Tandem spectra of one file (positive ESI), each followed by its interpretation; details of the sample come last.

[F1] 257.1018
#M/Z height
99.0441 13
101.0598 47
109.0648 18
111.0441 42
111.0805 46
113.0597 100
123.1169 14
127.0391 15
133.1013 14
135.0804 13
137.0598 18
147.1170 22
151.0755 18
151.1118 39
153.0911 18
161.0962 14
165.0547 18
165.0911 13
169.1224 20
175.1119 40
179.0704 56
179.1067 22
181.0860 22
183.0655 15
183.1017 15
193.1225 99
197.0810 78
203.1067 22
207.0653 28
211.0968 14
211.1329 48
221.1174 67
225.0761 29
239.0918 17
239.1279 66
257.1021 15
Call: Composition C12H17O6+; not identified further. Eluted at 767 s.
Assigned peaks: 99.0441 C5H7O2+; 101.0598 C5H9O2+; 109.0648 C7H9O+; 111.0441 C6H7O2+; 111.0805 C7H11O+; 113.0597 C6H9O2+; 123.1169 C9H15+; 127.0391 C6H7O3+; 133.1013 C10H13+; 135.0804 C9H11O+; 137.0598 C8H9O2+; 151.0755 C9H11O2+; 151.1118 C10H15O+; 153.0911 C9H13O2+; 161.0962 C11H13O+ (loss of CH4O5); 165.0547 C9H9O3+ (loss of C3H8O3); 165.0911 C10H13O2+ (loss of C2H4O4); 169.1224 C10H17O2+ (loss of C2O4); 179.0704 C10H11O3+ (loss of C2H6O3); 179.1067 C11H15O2+ (loss of CH2O4); 181.0860 C10H13O3+ (loss of C2H4O3); 183.0655 C9H11O4+ (loss of C3H6O2); 183.1017 C10H15O3+ (loss of C2H2O3); 197.0810 C10H13O4+ (loss of C2H4O2); 207.0653 C11H11O4+ (loss of CH6O2); 211.0968 C11H15O4+ (loss of CH2O2); 225.0761 C11H13O5+ (loss of CH4O); 239.0918 C12H15O5+ (loss of H2O); 257.1021 C12H17O6+ precursor

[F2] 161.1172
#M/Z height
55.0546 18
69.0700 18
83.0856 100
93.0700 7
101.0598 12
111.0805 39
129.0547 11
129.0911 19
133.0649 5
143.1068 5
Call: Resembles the [M+H-H2O]+ spectrum of Suberic acid (O=C(O)CCCCCCC(=O)O, m/z 157.0859); the precursor differs by +H4. That gives C8H17O3+. The link is tentative. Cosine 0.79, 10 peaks. Eluted at 769 s.
Assigned peaks: 55.0546 C4H7+; 69.0700 C5H9+ (loss of C3H8O3); 83.0856 C6H11+ (loss of C2H6O3); 93.0700 C7H9+ (loss of CH8O3); 111.0805 C7H11O+ (loss of CH6O2); 143.1068 C8H15O2+ (loss of H2O)

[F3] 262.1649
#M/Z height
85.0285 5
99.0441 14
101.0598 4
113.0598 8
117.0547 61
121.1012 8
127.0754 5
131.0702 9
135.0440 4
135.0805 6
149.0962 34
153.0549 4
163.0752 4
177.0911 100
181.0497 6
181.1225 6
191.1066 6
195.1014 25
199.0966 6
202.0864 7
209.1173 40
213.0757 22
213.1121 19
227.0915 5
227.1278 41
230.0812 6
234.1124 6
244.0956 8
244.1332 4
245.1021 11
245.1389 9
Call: Likely formula C12H20O5 ([M+NH4]+, ion C12H24NO5+). Eluted at 770 s.
Assigned peaks: 85.0285 C4H5O2+; 99.0441 C5H7O2+; 101.0598 C5H9O2+; 113.0598 C6H9O2+; 117.0547 C5H9O3+; 121.1012 C9H13+; 127.0754 C7H11O2+; 131.0702 C6H11O3+; 135.0440 C8H7O2+; 135.0805 C9H11O+; 149.0962 C10H13O+; 163.0752 C10H11O2+ (loss of C2H13NO3); 177.0911 C11H13O2+ (loss of CH11NO3); 181.1225 C11H17O2+ (loss of CH7NO3); 191.1066 C12H15O2+ (loss of H9NO3); 195.1014 C11H15O3+ (loss of CH9NO2); 199.0966 C10H15O4+ (loss of C2H9NO); 209.1173 C12H17O3+ (loss of 2 H2O + NH3); 213.1121 C11H17O4+ (loss of CH7NO); 227.1278 C12H19O4+ (loss of H2O + NH3); 245.1389 C12H21O5+ (loss of NH3)

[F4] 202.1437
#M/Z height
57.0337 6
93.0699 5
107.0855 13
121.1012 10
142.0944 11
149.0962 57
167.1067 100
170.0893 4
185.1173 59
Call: Likely formula C10H16O3 ([M+NH4]+, ion C10H20NO3+). Eluted at 772 s.
Assigned peaks: 57.0337 C3H5O+; 93.0699 C7H9+; 107.0855 C8H11+ (loss of C2H9NO3); 121.1012 C9H13+ (loss of CH7NO3); 149.0962 C10H13O+ (loss of 2 H2O + NH3); 167.1067 C10H15O2+ (loss of H2O + NH3); 185.1173 C10H17O3+ (loss of NH3)
Structure candidates for C10H16O3 [M+NH4]+, most likely first: 0.17 CC(=O)CCCCC1CCC(=O)O1 (in silico); 0.03 CC(=O)CCC1CC(=O)OC1(C)C; 0.03 6,6-dimethyl-5-(2-oxopropyl)oxan-2-one, CC(=O)CC1CCC(=O)OC1(C)C; 0.77 something else

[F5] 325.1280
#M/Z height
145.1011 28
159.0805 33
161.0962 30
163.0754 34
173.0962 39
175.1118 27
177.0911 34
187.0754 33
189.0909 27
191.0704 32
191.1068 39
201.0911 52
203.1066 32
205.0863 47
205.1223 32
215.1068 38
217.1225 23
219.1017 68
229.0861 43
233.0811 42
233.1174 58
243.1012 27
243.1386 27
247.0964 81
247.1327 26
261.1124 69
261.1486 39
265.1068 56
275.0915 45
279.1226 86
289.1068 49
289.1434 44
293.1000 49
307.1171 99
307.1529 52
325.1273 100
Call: Likely formula C16H20O7 ([M+H]+, ion C16H21O7+). Eluted at 772 s.
Assigned peaks: 145.1011 C11H13+; 159.0805 C11H11O+; 161.0962 C11H13O+; 163.0754 C10H11O2+; 173.0962 C12H13O+; 175.1118 C12H15O+; 177.0911 C11H13O2+; 187.0754 C12H11O2+; 189.0909 C12H13O2+; 191.0704 C11H11O3+; 191.1068 C12H15O2+; 201.0911 C13H13O2+; 203.1066 C13H15O2+; 205.0863 C12H13O3+; 205.1223 C13H17O2+; 215.1068 C14H15O2+; 217.1225 C14H17O2+; 219.1017 C13H15O3+; 229.0861 C14H13O3+ (loss of C2H8O4); 233.0811 C13H13O4+ (loss of C3H8O3); 233.1174 C14H17O3+ (loss of C2H4O4); 243.1012 C15H15O3+ (loss of CH6O4); 247.0964 C14H15O4+ (loss of C2H6O3); 247.1327 C15H19O3+ (loss of CH2O4); 261.1124 C15H17O4+ (loss of CH2O2 + H2O); 265.1068 C14H17O5+ (loss of C2H4O2); 275.0915 C15H15O5+ (loss of CH6O2); 279.1226 C15H19O5+ (loss of CH2O2); 289.1068 C16H17O5+ (loss of 2 H2O); 307.1171 C16H19O6+ (loss of H2O); 325.1273 C16H21O7+ precursor

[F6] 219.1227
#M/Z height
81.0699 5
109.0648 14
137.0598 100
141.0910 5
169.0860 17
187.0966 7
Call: Likely formula C10H18O5 ([M+H]+, ion C10H19O5+). Eluted at 773 s.
Assigned peaks: 81.0699 C6H9+; 109.0648 C7H9O+; 137.0598 C8H9O2+ (loss of C2H10O3); 141.0910 C8H13O2+ (loss of C2H6O3); 169.0860 C9H13O3+ (loss of CH6O2); 187.0966 C9H15O4+ (loss of CH4O)

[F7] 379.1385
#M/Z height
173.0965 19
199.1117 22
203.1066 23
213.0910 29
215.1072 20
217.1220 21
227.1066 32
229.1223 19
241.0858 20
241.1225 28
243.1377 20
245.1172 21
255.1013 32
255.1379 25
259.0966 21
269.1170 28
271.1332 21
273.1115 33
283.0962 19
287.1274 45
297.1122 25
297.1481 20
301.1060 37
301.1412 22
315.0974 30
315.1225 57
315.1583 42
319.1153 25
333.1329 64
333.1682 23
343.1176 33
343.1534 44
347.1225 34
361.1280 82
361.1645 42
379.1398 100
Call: Composition C19H23O8+; not identified further. Eluted at 774 s.
Assigned peaks: 173.0965 C12H13O+; 199.1117 C14H15O+; 203.1066 C13H15O2+; 213.0910 C14H13O2+; 215.1072 C14H15O2+; 217.1220 C14H17O2+; 227.1066 C15H15O2+; 229.1223 C15H17O2+; 241.0858 C15H13O3+; 241.1225 C16H17O2+; 243.1377 C16H19O2+; 245.1172 C15H17O3+; 255.1013 C16H15O3+; 255.1379 C17H19O2+; 259.0966 C15H15O4+; 269.1170 C17H17O3+; 271.1332 C17H19O3+; 273.1115 C16H17O4+; 283.0962 C17H15O4+ (loss of C2H8O4); 287.1274 C17H19O4+ (loss of C2H4O4); 297.1122 C18H17O4+ (loss of CH6O4); 315.1225 C18H19O5+ (loss of CH2O2 + H2O); 333.1329 C18H21O6+ (loss of CH2O2); 343.1176 C19H19O6+ (loss of 2 H2O); 361.1280 C19H21O7+ (loss of H2O); 379.1398 C19H23O8+ precursor

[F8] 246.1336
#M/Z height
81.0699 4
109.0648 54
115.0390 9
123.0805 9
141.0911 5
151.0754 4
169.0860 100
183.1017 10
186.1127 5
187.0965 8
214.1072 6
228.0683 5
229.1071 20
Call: Composition C11H20NO5+; not identified further. Eluted at 774 s.
Assigned peaks: 81.0699 C6H9+; 109.0648 C7H9O+; 115.0390 C5H7O3+; 123.0805 C8H11O+; 141.0911 C8H13O2+; 151.0754 C9H11O2+ (loss of C2H9NO3); 169.0860 C9H13O3+ (loss of C2H7NO2); 183.1017 C10H15O3+ (loss of CH5NO2); 186.1127 C9H16NO3+ (loss of C2H4O2); 187.0965 C9H15O4+ (loss of C2H5NO); 214.1072 C10H16NO4+ (loss of CH4O); 229.1071 C11H17O5+ (loss of NH3)

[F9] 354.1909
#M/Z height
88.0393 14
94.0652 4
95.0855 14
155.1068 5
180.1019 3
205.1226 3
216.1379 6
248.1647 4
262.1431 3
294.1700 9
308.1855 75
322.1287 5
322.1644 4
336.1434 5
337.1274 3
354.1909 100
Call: Composition C18H28NO6+; not identified further. Eluted at 776 s.
Assigned peaks: 88.0393 C3H6NO2+; 94.0652 C6H8N+; 95.0855 C7H11+; 155.1068 C9H15O2+; 180.1019 C10H14NO2+; 205.1226 C13H17O2+; 216.1379 C14H18NO+; 248.1647 C15H22NO2+; 262.1431 C15H20NO3+ (loss of C3H8O3); 294.1700 C16H24NO4+ (loss of C2H4O2); 308.1855 C17H26NO4+ (loss of CH2O2); 322.1644 C17H24NO5+ (loss of CH4O); 354.1909 C18H28NO6+ precursor

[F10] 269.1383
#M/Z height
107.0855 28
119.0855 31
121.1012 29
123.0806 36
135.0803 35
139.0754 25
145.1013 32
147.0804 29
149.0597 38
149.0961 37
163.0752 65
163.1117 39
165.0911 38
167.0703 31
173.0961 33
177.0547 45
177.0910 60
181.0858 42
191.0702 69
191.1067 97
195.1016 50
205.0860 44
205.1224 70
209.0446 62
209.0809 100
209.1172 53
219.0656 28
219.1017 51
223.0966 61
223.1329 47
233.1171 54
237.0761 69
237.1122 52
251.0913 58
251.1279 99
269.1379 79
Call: Composition C14H21O5+; not identified further. Eluted at 777 s.
Assigned peaks: 107.0855 C8H11+; 119.0855 C9H11+; 121.1012 C9H13+; 123.0806 C8H11O+; 135.0803 C9H11O+; 139.0754 C8H11O2+; 145.1013 C11H13+; 147.0804 C10H11O+; 149.0597 C9H9O2+; 149.0961 C10H13O+; 163.0752 C10H11O2+; 163.1117 C11H15O+; 165.0911 C10H13O2+; 167.0703 C9H11O3+; 173.0961 C12H13O+ (loss of C2H8O4); 177.0910 C11H13O2+ (loss of C3H8O3); 181.0858 C10H13O3+ (loss of C4H8O2); 191.0702 C11H11O3+ (loss of C3H10O2); 191.1067 C12H15O2+ (loss of C2H6O3); 195.1016 C11H15O3+ (loss of C3H6O2); 205.0860 C12H13O3+ (loss of C2H8O2); 205.1224 C13H17O2+ (loss of CH2O2 + H2O); 209.0809 C11H13O4+ (loss of C3H8O); 209.1172 C12H17O3+ (loss of C2H4O2); 219.1017 C13H15O3+ (loss of CH6O2); 223.0966 C12H15O4+ (loss of C2H6O); 223.1329 C13H19O3+ (loss of CH2O2); 233.1171 C14H17O3+ (loss of 2 H2O); 237.1122 C13H17O4+ (loss of CH4O); 251.1279 C14H19O4+ (loss of H2O); 269.1379 C14H21O5+ precursor

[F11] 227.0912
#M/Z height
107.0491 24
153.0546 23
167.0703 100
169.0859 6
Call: Composition C11H15O5+; not identified further. Eluted at 778 s.
Assigned peaks: 107.0491 C7H7O+; 153.0546 C8H9O3+ (loss of C3H6O2); 167.0703 C9H11O3+ (loss of C2H4O2); 169.0859 C9H13O3+ (loss of C2H2O2)

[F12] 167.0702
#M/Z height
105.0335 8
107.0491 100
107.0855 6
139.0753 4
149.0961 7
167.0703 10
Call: Composition C9H11O3+; not identified further. Co-elutes with F11, which gives this ion as a fragment: possibly formed in the source. Eluted at 778 s.
Assigned peaks: 105.0335 C7H5O+ (loss of C2H6O2); 107.0491 C7H7O+ (loss of C2H4O2); 139.0753 C8H11O2+ (loss of CO); 167.0703 C9H11O3+ precursor

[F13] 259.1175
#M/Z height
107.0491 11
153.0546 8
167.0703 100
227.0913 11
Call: Likely formula C12H18O6 ([M+H]+, ion C12H19O6+). Eluted at 778 s.
Assigned peaks: 107.0491 C7H7O+; 153.0546 C8H9O3+; 167.0703 C9H11O3+ (loss of C3H8O3); 227.0913 C11H15O5+ (loss of CH4O)

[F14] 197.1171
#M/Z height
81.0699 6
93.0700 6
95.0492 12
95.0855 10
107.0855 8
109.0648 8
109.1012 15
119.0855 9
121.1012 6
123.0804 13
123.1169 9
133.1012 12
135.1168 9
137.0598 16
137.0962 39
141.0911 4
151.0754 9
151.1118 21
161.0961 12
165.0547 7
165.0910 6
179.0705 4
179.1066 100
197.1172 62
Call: Likely formula C11H16O3 ([M+H]+, ion C11H17O3+). Eluted at 780 s.
Assigned peaks: 81.0699 C6H9+; 93.0700 C7H9+; 95.0492 C6H7O+; 95.0855 C7H11+; 107.0855 C8H11+ (loss of C3H6O3); 109.0648 C7H9O+ (loss of C4H8O2); 109.1012 C8H13+ (loss of C3H4O3); 119.0855 C9H11+ (loss of C2H6O3); 121.1012 C9H13+ (loss of C2H4O3); 123.0804 C8H11O+ (loss of C3H6O2); 123.1169 C9H15+ (loss of C2H2O3); 133.1012 C10H13+ (loss of CH2O2 + H2O); 135.1168 C10H15+ (loss of CH2O3); 137.0598 C8H9O2+ (loss of C3H8O); 137.0962 C9H13O+ (loss of C2H4O2); 141.0911 C8H13O2+ (loss of C3H4O); 151.0754 C9H11O2+ (loss of C2H6O); 151.1118 C10H15O+ (loss of CH2O2); 161.0961 C11H13O+ (loss of 2 H2O); 165.0910 C10H13O2+ (loss of CH4O); 179.1066 C11H15O2+ (loss of H2O); 197.1172 C11H17O3+ precursor
Structure candidates for C11H16O3 [M+H]+, most likely first: 0.24 Loliolide, CC1(C)CC(O)CC2(C)OC(=O)C=C12; 0.76 something else

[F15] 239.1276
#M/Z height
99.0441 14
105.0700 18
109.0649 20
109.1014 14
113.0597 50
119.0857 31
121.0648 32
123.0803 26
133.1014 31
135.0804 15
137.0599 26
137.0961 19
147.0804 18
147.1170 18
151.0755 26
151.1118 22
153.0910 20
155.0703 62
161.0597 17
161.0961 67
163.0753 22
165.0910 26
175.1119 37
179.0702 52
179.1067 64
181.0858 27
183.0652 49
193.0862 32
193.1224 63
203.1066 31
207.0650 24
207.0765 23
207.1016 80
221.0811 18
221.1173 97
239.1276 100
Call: Composition C13H19O4+; not identified further. Eluted at 781 s.
Assigned peaks: 99.0441 C5H7O2+; 105.0700 C8H9+; 109.0649 C7H9O+; 109.1014 C8H13+; 113.0597 C6H9O2+; 119.0857 C9H11+; 121.0648 C8H9O+; 123.0803 C8H11O+; 133.1014 C10H13+; 135.0804 C9H11O+; 137.0599 C8H9O2+; 137.0961 C9H13O+; 147.0804 C10H11O+ (loss of C3H8O3); 147.1170 C11H15+ (loss of C2H4O4); 151.0755 C9H11O2+ (loss of C4H8O2); 151.1118 C10H15O+ (loss of C3H4O3); 153.0910 C9H13O2+ (loss of C4H6O2); 155.0703 C8H11O3+ (loss of C5H8O); 161.0597 C10H9O2+ (loss of C3H10O2); 161.0961 C11H13O+ (loss of C2H6O3); 163.0753 C10H11O2+ (loss of C3H8O2); 165.0910 C10H13O2+ (loss of C3H6O2); 175.1119 C12H15O+ (loss of CH2O2 + H2O); 179.0702 C10H11O3+ (loss of C3H8O); 179.1067 C11H15O2+ (loss of C2H4O2); 181.0858 C10H13O3+ (loss of C3H6O); 183.0652 C9H11O4+ (loss of C4H8); 193.0862 C11H13O3+ (loss of C2H6O); 193.1224 C12H17O2+ (loss of CH2O2); 203.1066 C13H15O2+ (loss of 2 H2O); 207.1016 C12H15O3+ (loss of CH4O); 221.1173 C13H17O3+ (loss of H2O); 239.1276 C13H19O4+ precursor

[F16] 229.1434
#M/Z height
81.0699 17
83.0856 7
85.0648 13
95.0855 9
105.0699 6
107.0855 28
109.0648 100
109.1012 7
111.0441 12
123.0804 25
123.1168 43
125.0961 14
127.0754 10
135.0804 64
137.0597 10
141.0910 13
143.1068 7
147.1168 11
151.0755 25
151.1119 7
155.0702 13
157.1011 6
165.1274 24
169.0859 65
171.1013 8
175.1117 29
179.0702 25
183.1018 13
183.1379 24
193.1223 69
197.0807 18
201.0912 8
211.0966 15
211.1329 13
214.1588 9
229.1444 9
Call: Composition C12H21O4+; not identified further. Eluted at 781 s.
Assigned peaks: 81.0699 C6H9+; 83.0856 C6H11+; 85.0648 C5H9O+; 95.0855 C7H11+; 105.0699 C8H9+; 107.0855 C8H11+; 109.0648 C7H9O+; 109.1012 C8H13+; 111.0441 C6H7O2+; 123.0804 C8H11O+; 123.1168 C9H15+; 125.0961 C8H13O+; 127.0754 C7H11O2+; 135.0804 C9H11O+ (loss of C3H10O3); 141.0910 C8H13O2+ (loss of C4H8O2); 143.1068 C8H15O2+ (loss of C4H6O2); 147.1168 C11H15+ (loss of CH6O4); 151.0755 C9H11O2+ (loss of C3H10O2); 151.1119 C10H15O+ (loss of C2H6O3); 155.0702 C8H11O3+ (loss of C4H10O); 157.1011 C12H13+ (loss of H8O4); 165.1274 C11H17O+ (loss of CH2O2 + H2O); 169.0859 C9H13O3+ (loss of C3H8O); 171.1013 C9H15O3+ (loss of C3H6O); 175.1117 C12H15O+ (loss of 3 H2O); 183.1018 C10H15O3+ (loss of C2H6O); 183.1379 C11H19O2+ (loss of CH2O2); 193.1223 C12H17O2+ (loss of 2 H2O); 211.1329 C12H19O3+ (loss of H2O); 229.1444 C12H21O4+ precursor

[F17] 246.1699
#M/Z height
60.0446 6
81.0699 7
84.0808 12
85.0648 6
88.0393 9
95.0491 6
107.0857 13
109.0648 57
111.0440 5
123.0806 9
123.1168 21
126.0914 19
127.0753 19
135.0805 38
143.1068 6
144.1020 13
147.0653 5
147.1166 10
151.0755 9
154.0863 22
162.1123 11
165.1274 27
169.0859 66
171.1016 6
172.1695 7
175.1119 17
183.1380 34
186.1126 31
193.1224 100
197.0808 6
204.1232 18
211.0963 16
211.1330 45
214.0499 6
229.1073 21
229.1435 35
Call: Composition C12H24NO4+; not identified further. Eluted at 781 s.
Assigned peaks: 81.0699 C6H9+; 85.0648 C5H9O+; 95.0491 C6H7O+; 107.0857 C8H11+; 109.0648 C7H9O+; 111.0440 C6H7O2+; 123.0806 C8H11O+; 123.1168 C9H15+; 127.0753 C7H11O2+; 135.0805 C9H11O+; 143.1068 C8H15O2+; 147.0653 C6H11O4+ (loss of C6H13N); 147.1166 C11H15+ (loss of CH9NO4); 151.0755 C9H11O2+ (loss of C3H13NO2); 162.1123 C7H16NO3+ (loss of C5H8O); 165.1274 C11H17O+ (loss of CH7NO3); 169.0859 C9H13O3+ (loss of C3H11NO); 171.1016 C9H15O3+ (loss of C3H9NO); 172.1695 C10H22NO+ (loss of C2H2O3); 175.1119 C12H15O+ (loss of H9NO3); 183.1380 C11H19O2+ (loss of CH5NO2); 186.1126 C9H16NO3+ (loss of C3H8O); 193.1224 C12H17O2+ (loss of 2 H2O + NH3); 204.1232 C9H18NO4+ (loss of C3H6); 211.1330 C12H19O3+ (loss of H2O + NH3); 229.1435 C12H21O4+ (loss of NH3)

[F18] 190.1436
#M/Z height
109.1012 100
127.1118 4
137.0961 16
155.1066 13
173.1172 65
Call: Composition C9H20NO3+; not identified further. Eluted at 783 s.
Assigned peaks: 109.1012 C8H13+ (loss of CH7NO3); 127.1118 C8H15O+ (loss of CH5NO2); 137.0961 C9H13O+ (loss of 2 H2O + NH3); 155.1066 C9H15O2+ (loss of H2O + NH3); 173.1172 C9H17O3+ (loss of NH3)

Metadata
Listed for the study as a whole: Synechococcus, environmental samples
MS platform: Q Exactive HF
Study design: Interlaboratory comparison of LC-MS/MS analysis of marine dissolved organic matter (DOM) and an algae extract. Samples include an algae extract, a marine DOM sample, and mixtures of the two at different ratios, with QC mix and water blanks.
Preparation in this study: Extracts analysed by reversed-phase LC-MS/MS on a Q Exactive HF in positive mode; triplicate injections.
Method: positive mode LC-MS/MS, Q Exactive HF
Data set: DOM Interlab-LCMS 2021 - Lab24
Accession: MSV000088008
